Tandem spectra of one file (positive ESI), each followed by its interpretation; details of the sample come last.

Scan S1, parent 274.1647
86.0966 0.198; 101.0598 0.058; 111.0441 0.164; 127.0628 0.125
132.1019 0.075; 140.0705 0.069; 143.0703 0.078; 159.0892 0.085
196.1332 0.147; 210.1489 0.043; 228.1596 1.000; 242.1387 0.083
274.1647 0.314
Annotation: Fragments: 228.1596 C12H22NO3+, 196.1332 C11H18NO2+, 111.0441 C6H7O2+, 86.0966 C5H12N+. Ion C13H24NO5+, likely [M+H]+ of C13H23NO5; structure open. It comes off at 5.0 min.

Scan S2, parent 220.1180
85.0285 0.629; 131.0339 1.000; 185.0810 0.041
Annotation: Fragments: 131.0339 C5H7O4+, 85.0285 C4H5O2+. Ion C9H18NO5+, likely [M+NH4]+ of C9H14O5; structure open. It comes off at 5.0 min.

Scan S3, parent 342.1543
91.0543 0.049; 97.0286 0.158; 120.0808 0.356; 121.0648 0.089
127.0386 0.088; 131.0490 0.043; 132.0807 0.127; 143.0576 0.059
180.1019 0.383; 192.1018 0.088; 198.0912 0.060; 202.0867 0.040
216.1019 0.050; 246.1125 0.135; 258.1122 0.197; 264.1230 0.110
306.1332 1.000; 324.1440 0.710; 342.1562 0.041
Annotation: Peaks explained: 324.1440 C16H22NO6+, 306.1332 C16H20NO5+, 180.1019 C10H14NO2+. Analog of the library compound (O=CC(NC(Cc1ccccc1)C(=O)O)C(O)C(O)C(O)CO); mass difference +14.0157, +CH2. That gives C16H23NO7 ([M+H]+). The link is tentative. It comes off at 5.0 min.

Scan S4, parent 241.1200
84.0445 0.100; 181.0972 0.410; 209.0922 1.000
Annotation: Assigned ions: 209.0922 C10H13N2O3+, 181.0972 C9H13N2O2+, 84.0445 C4H6NO+. The ion is C11H17N2O4+. It comes off at 5.0 min.

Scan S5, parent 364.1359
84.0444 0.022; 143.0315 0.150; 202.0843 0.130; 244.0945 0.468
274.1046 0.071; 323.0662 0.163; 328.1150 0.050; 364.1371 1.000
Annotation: Main product ions: 244.0945 C12H15NNaO3+, 202.0843 C10H13NNaO2+, 143.0315 C4H8NaO4+. Ion C16H23NNaO7+, likely [M+Na]+ of C16H23NO7; structure open. It comes off at 5.0 min.
Ranked candidates for C16H23NO7 [M+Na]+: COc1cc(C=CCNC(C=O)C(O)C(O)C(O)CO)ccc1O 30%; COC(=O)C(Cc1ccccc1)NC(C=O)C(O)C(O)C(O)CO (in silico) 9%; other 61%

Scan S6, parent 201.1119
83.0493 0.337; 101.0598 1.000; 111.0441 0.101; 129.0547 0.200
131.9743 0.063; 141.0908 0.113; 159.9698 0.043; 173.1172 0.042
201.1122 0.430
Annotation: Assigned ions: 173.1172 C9H17O3+, 141.0908 C8H13O2+, 129.0547 C6H9O3+, 111.0441 C6H7O2+, 101.0598 C5H9O2+, 83.0493 C5H7O+. The ion is C10H17O4+. It comes off at 5.0 min.

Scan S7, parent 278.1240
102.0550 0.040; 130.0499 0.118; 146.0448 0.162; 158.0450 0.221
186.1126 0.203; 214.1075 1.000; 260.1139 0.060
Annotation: Fragments: 214.1075 C10H16NO4+, 186.1126 C9H16NO3+, 158.0450 C6H8NO4+. Ion C11H20NO7+, likely [M+H]+ of C11H19NO7; structure open. It comes off at 5.1 min.
Ranked candidates for C11H19NO7 [M+H]+: CC(C)CC(NC(C(=O)O)C(O)CC(=O)O)C(=O)O (in silico) 13%; CC(C)CC(NC(CC(O)C(=O)O)C(=O)O)C(=O)O (in silico) 6%; other 81%

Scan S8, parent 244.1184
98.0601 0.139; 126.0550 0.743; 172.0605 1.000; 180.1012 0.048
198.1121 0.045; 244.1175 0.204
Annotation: Main product ions: 172.0605 C7H10NO4+, 126.0550 C6H8NO2+, 98.0601 C5H8NO+. The ion is C11H18NO5+. It comes off at 5.1 min.

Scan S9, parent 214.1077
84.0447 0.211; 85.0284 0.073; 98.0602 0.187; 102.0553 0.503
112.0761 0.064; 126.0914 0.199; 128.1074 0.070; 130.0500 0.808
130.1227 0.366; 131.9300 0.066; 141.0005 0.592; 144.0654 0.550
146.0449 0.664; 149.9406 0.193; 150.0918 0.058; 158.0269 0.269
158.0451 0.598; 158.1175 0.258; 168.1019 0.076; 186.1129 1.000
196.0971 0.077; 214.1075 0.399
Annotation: The ion is C10H16NO4+. It comes off at 5.1 min.

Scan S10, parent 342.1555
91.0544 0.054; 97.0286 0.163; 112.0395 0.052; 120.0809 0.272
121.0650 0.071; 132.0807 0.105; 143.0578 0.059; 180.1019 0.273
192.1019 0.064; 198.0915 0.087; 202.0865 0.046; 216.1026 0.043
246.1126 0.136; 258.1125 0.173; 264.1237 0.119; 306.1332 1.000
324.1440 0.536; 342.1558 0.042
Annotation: Assigned ions: 324.1440 C16H22NO6+, 306.1332 C16H20NO5+. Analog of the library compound (O=CC(NC(Cc1ccccc1)C(=O)O)C(O)C(O)C(O)CO); mass difference +14.0157, +CH2. So [M+H]+ of C16H23NO7. The scaffold is a hypothesis. It comes off at 5.1 min.

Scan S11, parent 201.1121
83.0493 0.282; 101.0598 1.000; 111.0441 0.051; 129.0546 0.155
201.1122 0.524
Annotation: Fragment formulas: 101.0598 C5H9O2+, 83.0493 C5H7O+. The ion is C10H17O4+. It comes off at 5.1 min.

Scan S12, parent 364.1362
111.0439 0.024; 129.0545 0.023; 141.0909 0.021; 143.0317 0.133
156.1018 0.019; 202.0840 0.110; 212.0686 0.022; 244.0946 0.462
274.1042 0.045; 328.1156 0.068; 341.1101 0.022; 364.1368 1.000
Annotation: Assigned ions: 274.1042 C13H17NNaO4+, 244.0946 C12H15NNaO3+, 202.0840 C10H13NNaO2+, 143.0317 C4H8NaO4+, 129.0545 C6H9O3+, 111.0439 C6H7O2+. Ion C16H23NNaO7+, likely [M+Na]+ of C16H23NO7; structure open. It comes off at 5.1 min.
Ranked candidates for C16H23NO7 [M+Na]+: COc1cc(C=CCNC(C=O)C(O)C(O)C(O)CO)ccc1O 30%; COC(=O)C(Cc1ccccc1)NC(C=O)C(O)C(O)C(O)CO (in silico) 9%; other 61%

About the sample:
Organism or sample type: Serratia plymuthica
Acquired on: Q-Exactive
Preparation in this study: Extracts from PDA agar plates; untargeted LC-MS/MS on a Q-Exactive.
Treatment: monoculture
Medium: PDA agar
Title: Fusarium - Serratia Interaction
Tags: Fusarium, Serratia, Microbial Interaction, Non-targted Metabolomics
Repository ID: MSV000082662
